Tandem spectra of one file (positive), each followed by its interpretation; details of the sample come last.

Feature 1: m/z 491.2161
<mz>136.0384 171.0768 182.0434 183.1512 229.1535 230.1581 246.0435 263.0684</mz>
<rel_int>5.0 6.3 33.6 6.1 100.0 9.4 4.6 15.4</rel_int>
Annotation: Ion formula C20H35N4O8S+; adduct and structure open. Class: Polypeptides. Confidence 0.98. RT 1.4 min.
Annotated peaks: 246.0435 = C9H12NO5S+ | 229.1535 = C11H21N2O3+ | 182.0434 = C8H8NO4+ | 171.0768 = C7H11N2O3+ | 136.0384 = C7H6NO2+

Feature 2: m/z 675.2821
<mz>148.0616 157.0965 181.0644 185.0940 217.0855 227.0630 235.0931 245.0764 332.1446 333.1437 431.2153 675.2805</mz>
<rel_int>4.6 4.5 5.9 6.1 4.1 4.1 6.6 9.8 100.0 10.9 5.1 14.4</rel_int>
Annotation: Ion C27H43N6O14+, likely [M+H]+ of C27H42N6O14; structure open. Class: Polypeptides. Confidence 0.97. RT 1.2 min.
Annotated peaks: 675.2805 = C27H43N6O14+ precursor | 217.0855 = C13H13O3+ | 181.0644 = C13H9O+ | 157.0965 = C7H13N2O2+ | 148.0616 = C6H6N5+

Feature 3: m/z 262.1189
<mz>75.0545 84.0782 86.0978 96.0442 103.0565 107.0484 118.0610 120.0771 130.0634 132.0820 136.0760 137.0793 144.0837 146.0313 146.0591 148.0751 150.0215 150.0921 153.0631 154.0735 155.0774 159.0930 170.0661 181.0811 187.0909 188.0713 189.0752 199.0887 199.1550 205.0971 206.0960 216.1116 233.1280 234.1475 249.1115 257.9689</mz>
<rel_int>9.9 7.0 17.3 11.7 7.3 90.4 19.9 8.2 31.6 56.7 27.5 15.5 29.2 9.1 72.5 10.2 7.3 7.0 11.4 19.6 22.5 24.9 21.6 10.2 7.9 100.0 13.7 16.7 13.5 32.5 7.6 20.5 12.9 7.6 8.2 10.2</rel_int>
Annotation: Ion formula C13H16N3O3+; adduct and structure open. Class: Carboxylic acids and derivatives. Possibly formed in the source. Confidence 0.90. RT 1.4 min.
Annotated peaks: 216.1116 = C12H14N3O+ loss of CH2O2 | 205.0971 = C11H13N2O2+ loss of C2H3NO | 188.0713 = C11H10NO2+ loss of C2H6N2O | 154.0735 = C7H10N2O2+• | 150.0921 = C9H12NO+ loss of C4H4N2O2 | 148.0751 = C9H10NO+ loss of C4H6N2O2 | 146.0591 = C9H8NO+ loss of C4H8N2O2 | 136.0760 = C8H10NO+ loss of C5H6N2O2 | 120.0771 = C3H10N3O2+ loss of C10H6O | 118.0610 = C3H8N3O2+ loss of C10H8O | 107.0484 = C7H7O+ loss of C6H9N3O2 | 96.0442 = C5H6NO+ loss of C8H10N2O2 | 75.0545 = C2H7N2O+ loss of C11H9NO2

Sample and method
Source given for the study: Homo sapiens
MS platform: maXis
Material: culture supernatant
Extract: SPE, 100% methanol elution
Medium: tryptic soy broth
Strain: Streptococcus sp. BS21
Setting: aerobic
Method: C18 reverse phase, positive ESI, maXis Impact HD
Study: HMP cultures full set
